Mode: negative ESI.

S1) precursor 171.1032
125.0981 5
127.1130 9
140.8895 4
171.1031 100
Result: Fragments: 127.1130 C8H15O-, 125.0981 C8H13O-. The ion is C9H15O3-. RT = 10.6 min Energy setting: 40.

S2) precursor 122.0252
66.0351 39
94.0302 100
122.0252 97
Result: Main product ions: 94.0302 C5H4NO-, 66.0351 C4H4N-. C6H4NO2-; most likely C6H5NO2 as [M-H]-. No structure assigned. RT = 10.8 min Energy setting: 40.
Possible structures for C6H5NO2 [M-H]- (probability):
- 1H-pyrrole-2,5-dicarbaldehyde, O=Cc1ccc(C=O)[nH]1 (8%)
- 1H-pyrrole-2,4-dicarbaldehyde, O=Cc1c[nH]c(C=O)c1 (5%)
- none of these (87%)

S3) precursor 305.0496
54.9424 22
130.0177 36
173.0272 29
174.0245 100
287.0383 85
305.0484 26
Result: Ion C18H10ClN2O-; neutral C18H11ClN2O, RDBE 14; structure open. RT = 10.9 min Energy setting: 40.

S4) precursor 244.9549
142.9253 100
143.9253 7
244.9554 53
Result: Formula only (level 4): C5H6BrF3N2O, [M-H]-. RT = 11.5 min Energy setting: 40.

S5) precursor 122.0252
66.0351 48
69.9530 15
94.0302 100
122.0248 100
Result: Assigned ions: 94.0302 C5H4NO-, 66.0351 C4H4N-. C6H4NO2-; most likely C6H5NO2 as [M-H]-. No structure assigned. RT = 12.1 min Energy setting: 40.

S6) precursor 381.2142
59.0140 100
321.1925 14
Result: Assigned ions: 321.1925 C15H29O7-, 59.0140 C2H3O2-. Level 4: C17H33O9-. RT = 12.5 min Energy setting: 40.

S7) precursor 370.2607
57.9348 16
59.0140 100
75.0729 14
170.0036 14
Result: The ion is C20H36NO5-. RT = 12.6 min Energy setting: 40.

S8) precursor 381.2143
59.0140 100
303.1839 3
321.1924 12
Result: Fragments: 321.1924 C15H29O7-, 59.0140 C2H3O2-. Level 4: C17H33O9-. RT = 12.8 min Energy setting: 40.

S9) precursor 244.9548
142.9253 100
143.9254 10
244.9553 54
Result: Level 4: C5H6BrF3N2O | [M-H]-. RT = 12.9 min Energy setting: 40.

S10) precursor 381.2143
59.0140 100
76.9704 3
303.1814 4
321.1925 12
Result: Fragments: 321.1925 C15H29O7-, 59.0140 C2H3O2-. Precursor ion composition C17H33O9-; no structure assigned. RT = 13.0 min Energy setting: 40.

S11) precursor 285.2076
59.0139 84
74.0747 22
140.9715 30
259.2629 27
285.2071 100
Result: The ion is C16H29O4-. RT = 13.1 min Energy setting: 40.

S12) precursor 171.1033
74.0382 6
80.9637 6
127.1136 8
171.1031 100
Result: The ion is C9H15O3-. RT = 13.2 min Energy setting: 40.

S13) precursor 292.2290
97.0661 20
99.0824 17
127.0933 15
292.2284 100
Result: Fragment formulas: 99.0824 C6H11O-, 97.0661 C6H9O-. The ion is C18H30NO2-. RT = 13.2 min Energy setting: 40.

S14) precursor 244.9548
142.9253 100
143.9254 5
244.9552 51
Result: Ion C5H5BrF3N2O-; neutral C5H6BrF3N2O, RDBE 2; structure open. RT = 13.2 min Energy setting: 40.

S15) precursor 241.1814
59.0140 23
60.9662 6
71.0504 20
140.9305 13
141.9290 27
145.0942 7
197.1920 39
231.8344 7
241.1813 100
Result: Peaks explained: 197.1920 C13H25O-, 71.0504 C4H7O-, 59.0140 C2H3O2-. C14H25O3-; most likely C14H26O3 as [M-H]-. No structure assigned. RT = 13.3 min Energy setting: 40.
Possible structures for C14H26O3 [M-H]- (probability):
- 4-keto myristic acid, CCCCCCCCCCC(=O)CCC(=O)O (7%)
- 12-oxotetradecanoic acid, CCC(=O)CCCCCCCCCCC(=O)O (3%)
- none of these (90%)

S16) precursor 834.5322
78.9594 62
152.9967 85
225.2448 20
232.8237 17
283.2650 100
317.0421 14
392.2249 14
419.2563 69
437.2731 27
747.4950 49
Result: Fragments: 392.2249 C25H30NO3-, 283.2650 C18H35O2-, 152.9967 C3H6O5P-, 78.9594 O3P-. C46H77NO10P-; most likely C46H78NO10P as [M-H]-. No structure assigned. Class: Glycerophospholipids. RT = 13.8 min Energy setting: 40.

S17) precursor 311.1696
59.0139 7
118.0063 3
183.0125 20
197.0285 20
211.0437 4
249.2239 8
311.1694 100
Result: C17H27O3S-; most likely C17H28O3S as [M-H]-. No structure assigned. RT = 13.8 min Energy setting: 40.
Possible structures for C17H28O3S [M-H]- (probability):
- 4-undecan-3-ylbenzenesulfonic acid, CCCCCCCCC(CC)c1ccc(S(=O)(=O)O)cc1 (5%)
- 4-undecan-4-ylbenzenesulfonic acid, CCCCCCCC(CCC)c1ccc(S(=O)(=O)O)cc1 (in silico) (4%)
- C11-LAS, CCCCCCC(CCCC)c1ccc(S(=O)(=O)O)cc1 (3%)
- none of these (88%)

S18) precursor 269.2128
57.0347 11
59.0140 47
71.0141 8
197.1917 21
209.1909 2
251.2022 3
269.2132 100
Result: Fragment formulas: 197.1917 C13H25O-, 59.0140 C2H3O2-, 57.0347 C3H5O-. The ion is C16H29O3-. RT = 13.8 min Energy setting: 40.

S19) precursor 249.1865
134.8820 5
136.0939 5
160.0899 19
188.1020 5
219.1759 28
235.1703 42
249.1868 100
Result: Fragment formulas: 235.1703 C15H23O2-, 219.1759 C15H23O-. C16H25O2-; most likely C16H26O2 as [M-H]-. No structure assigned. RT = 13.8 min Energy setting: 40.
Possible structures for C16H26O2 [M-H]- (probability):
- 2,6-ditert-butyl-4-(methoxymethyl)phenol, COCc1cc(C(C)(C)C)c(O)c(C(C)(C)C)c1 (24%)
- 4-(methoxymethyl)-2,6-bis(2-methylpropyl)phenol, COCc1cc(CC(C)C)c(O)c(CC(C)C)c1 (6%)
- Cc1cc(C(C)(C)CC(C)(C)C)cc(CO)c1O (6%)
- 2,6-di(butan-2-yl)-4-(methoxymethyl)phenol, CCC(C)c1cc(COC)cc(C(C)CC)c1O (4%)
- none of these (60%)

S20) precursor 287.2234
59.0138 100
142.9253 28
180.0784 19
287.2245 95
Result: The ion is C16H31O4-. RT = 13.8 min Energy setting: 40.

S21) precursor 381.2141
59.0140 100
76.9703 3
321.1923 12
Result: Level 4: C17H33O9-. RT = 13.8 min Energy setting: 40.

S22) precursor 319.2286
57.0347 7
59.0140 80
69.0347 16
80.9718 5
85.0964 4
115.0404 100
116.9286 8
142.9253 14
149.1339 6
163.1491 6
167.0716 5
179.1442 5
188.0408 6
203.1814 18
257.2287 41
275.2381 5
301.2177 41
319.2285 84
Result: Fragment formulas: 301.2177 C20H29O2-, 257.2287 C19H29-, 115.0404 C5H7O3-, 59.0140 C2H3O2-. [M-H]- of FA 20:4;O, C20H32O3; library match, given at the level the spectrum supports. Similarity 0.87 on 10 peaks. RT = 13.9 min Energy setting: 40.

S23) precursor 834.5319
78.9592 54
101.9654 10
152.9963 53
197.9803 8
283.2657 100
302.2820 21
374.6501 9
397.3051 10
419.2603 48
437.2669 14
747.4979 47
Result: Fragment formulas: 747.4979 C43H72O8P-, 419.2603 C28H35O3-, 283.2657 C18H35O2-, 152.9963 C3H6O5P-, 78.9592 O3P-. C46H77NO10P-; most likely C46H78NO10P as [M-H]-. No structure assigned. RT = 13.9 min Energy setting: 40.

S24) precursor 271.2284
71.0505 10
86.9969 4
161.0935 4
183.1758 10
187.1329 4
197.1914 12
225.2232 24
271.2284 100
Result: Assigned ions: 225.2232 C15H29O-, 197.1914 C13H25O-. The ion is C16H31O3-. Class: Fatty Acyls. RT = 14.0 min Energy setting: 40.

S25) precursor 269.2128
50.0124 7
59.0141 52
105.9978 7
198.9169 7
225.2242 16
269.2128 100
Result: The ion is C16H29O3-. RT = 14.0 min Energy setting: 40.

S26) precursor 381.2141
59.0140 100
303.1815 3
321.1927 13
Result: Fragment formulas: 321.1927 C15H29O7-, 59.0140 C2H3O2-. The ion is best explained as C17H33O9-. RT = 14.0 min Energy setting: 40.

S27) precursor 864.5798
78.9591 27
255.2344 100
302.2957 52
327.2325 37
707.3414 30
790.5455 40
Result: Assigned ions: 327.2325 C15H36O5P-, 255.2344 C16H31O2-, 78.9591 O3P-. [M+CH3COO]- of PC 16:0_22:6, C46H80NO8P (rule-based lipid annotation). RT = 14.0 min Energy setting: 40.

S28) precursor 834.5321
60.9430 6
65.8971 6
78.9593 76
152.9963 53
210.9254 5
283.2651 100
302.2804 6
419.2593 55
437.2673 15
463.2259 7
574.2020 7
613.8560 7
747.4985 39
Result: Main product ions: 747.4985 C43H72O8P-, 463.2259 C25H36O6P-, 437.2673 C21H42O7P-, 283.2651 C18H35O2-, 152.9963 C3H6O5P-, 78.9593 O3P-. C46H77NO10P-; most likely C46H78NO10P as [M-H]-. No structure assigned. RT = 14.1 min Energy setting: 40.

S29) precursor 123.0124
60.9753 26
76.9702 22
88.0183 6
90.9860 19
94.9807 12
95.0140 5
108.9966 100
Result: Main product ions: 108.9966 C2H5O3S-, 94.9807 CH3O3S-, 90.9860 C2H3O2S-, 76.9702 CHO2S-, 60.9753 CHOS-. Ion formula probably C3H7O3S-. RT = 14.2 min Energy setting: 40.

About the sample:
Species: Mus musculus
MS platform: Thermo Q Exactive HF hybrid Orbitrap
Material: anterior cingulate cortex
Genotype: FMR1 knockout
This injection: treatment: KO; chromatography: Reversed phase; Thermo Hypersil GOLD aQ (100 x 2.1mm,1.9um); sample source: Anterior Cingulate Cortex
Project: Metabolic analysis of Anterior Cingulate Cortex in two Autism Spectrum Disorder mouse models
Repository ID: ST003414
